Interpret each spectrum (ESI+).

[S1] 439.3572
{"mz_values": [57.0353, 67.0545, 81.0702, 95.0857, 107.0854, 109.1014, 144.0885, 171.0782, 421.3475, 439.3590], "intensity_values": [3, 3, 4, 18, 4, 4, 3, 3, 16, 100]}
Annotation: Composition C30H47O2+; not identified further. Estimated probability 1.00. Retention time: 19.5 min.
Peaks: 67.0545: C5H7+; 81.0702: C6H9+; 95.0857: C7H11+; 107.0854: C8H11+; 109.1014: C8H13+; 421.3475: C30H45O+; 439.3590: C30H47O2+ precursor

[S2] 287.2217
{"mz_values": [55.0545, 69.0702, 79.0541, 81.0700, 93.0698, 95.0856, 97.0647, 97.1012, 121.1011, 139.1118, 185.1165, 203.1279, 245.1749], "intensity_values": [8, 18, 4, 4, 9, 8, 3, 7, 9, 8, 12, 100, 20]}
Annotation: Likely formula C16H30O4 ([M+H]+, ion C16H31O4+). Estimated probability 0.98. Retention time: 19.1 min.
Ranked candidates for C16H30O4 [M+H]+: Diisopropyl sebacate, CC(C)OC(=O)CCCCCCCCC(=O)OC(C)C 0.30; something else 0.70
Peaks: 55.0545: C4H7+; 69.0702: C5H9+; 81.0700: C6H9+; 93.0698: C7H9+; 95.0856: C7H11+; 97.1012: C7H13+; 121.1011: C9H13+; 139.1118: C9H15O+; 203.1279: C10H19O4+; 245.1749: C13H25O4+

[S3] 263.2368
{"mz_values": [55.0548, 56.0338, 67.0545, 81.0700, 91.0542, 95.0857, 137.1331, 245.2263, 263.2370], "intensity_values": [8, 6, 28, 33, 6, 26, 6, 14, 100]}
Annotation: Composition C18H31O+; not identified further. Estimated probability 1.00. Retention time: 19.3 min.
Peaks: 55.0548: C4H7+; 67.0545: C5H7+; 81.0700: C6H9+; 91.0542: C7H7+; 95.0857: C7H11+; 137.1331: C10H17+; 245.2263: C18H29+; 263.2370: C18H31O+ precursor

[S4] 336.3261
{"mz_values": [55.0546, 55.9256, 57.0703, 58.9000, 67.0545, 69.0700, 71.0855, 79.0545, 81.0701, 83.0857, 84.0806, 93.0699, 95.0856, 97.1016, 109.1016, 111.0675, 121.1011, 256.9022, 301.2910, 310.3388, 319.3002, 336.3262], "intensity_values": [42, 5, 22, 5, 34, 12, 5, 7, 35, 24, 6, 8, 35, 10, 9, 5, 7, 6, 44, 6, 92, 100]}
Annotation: Composition C22H42NO+; not identified further. Estimated probability 0.99. Retention time: 19.3 min.
Peaks: 55.0546: C4H7+; 57.0703: C4H9+; 67.0545: C5H7+; 69.0700: C5H9+; 71.0855: C5H11+; 79.0545: C6H7+; 81.0701: C6H9+; 83.0857: C6H11+; 84.0806: C5H10N+; 93.0699: C7H9+; 95.0856: C7H11+; 97.1016: C7H13+; 109.1016: C8H13+; 121.1011: C9H13+; 319.3002: C22H39O+; 336.3262: C22H42NO+ precursor

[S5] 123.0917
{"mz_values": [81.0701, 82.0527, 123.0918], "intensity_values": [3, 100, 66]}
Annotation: Composition C7H11N2+; not identified further. Estimated probability 1.00. Retention time: 19.3 min.

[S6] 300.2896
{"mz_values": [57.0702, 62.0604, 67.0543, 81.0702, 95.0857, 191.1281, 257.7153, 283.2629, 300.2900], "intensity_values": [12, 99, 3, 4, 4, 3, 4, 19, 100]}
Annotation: Neutral formula C18H37NO2 ([M+H]+); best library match Palmitoylethanolamide, SMILES CCCCCCCCCCCCCCCC(=O)NCCO. Shorthand NAE 16:0. The spectrum does not place double bonds or branches. Retention time: 19.5 min.
Peaks: 57.0702: C4H9+; 62.0604: C2H8NO+; 67.0543: C5H7+; 81.0702: C6H9+; 95.0857: C7H11+; 283.2629: C18H35O2+; 300.2900: C18H38NO2+ precursor

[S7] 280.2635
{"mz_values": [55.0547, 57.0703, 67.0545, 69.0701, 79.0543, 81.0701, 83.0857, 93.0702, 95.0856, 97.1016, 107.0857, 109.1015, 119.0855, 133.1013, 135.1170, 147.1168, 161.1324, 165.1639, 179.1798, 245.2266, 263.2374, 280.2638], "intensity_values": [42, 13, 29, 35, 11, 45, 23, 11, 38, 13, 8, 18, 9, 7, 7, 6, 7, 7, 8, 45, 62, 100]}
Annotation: Composition C18H34NO+; not identified further. Estimated probability 1.00. Retention time: 19.2 min.
Peaks: 55.0547: C4H7+; 57.0703: C4H9+; 67.0545: C5H7+; 69.0701: C5H9+; 79.0543: C6H7+; 81.0701: C6H9+; 83.0857: C6H11+; 93.0702: C7H9+; 95.0856: C7H11+; 97.1016: C7H13+; 107.0857: C8H11+; 109.1015: C8H13+; 119.0855: C9H11+; 133.1013: C10H13+; 135.1170: C10H15+; 147.1168: C11H15+; 165.1639: C12H21+; 179.1798: C13H23+; 245.2266: C18H29+; 263.2374: C18H31O+; 280.2638: C18H34NO+ precursor

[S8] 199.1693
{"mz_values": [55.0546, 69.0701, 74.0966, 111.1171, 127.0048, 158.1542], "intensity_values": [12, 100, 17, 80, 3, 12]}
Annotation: Composition C12H23O2+; not identified further. Estimated probability 1.00. Retention time: 19.3 min.
Ranked candidates for C12H24O3 [M+H-H2O]+: CC(C)C(=O)OCC(C)(C)C(O)C(C)C 0.16; something else 0.84
Peaks: 55.0546: C4H7+; 69.0701: C5H9+; 111.1171: C8H15+

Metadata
Sample origin: Camellia sinensis
Mass spectrometer: Thermo Q-Exactive Focus
Factory: Hunan Yiyang Tea Factory Co. Ltd
Material: dark tea leaves
Treatment: Fuzhuan brick tea
Time: 1 years storage
Study: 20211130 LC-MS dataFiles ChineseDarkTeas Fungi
Tags: Chinese dark teas, fungi
Accession: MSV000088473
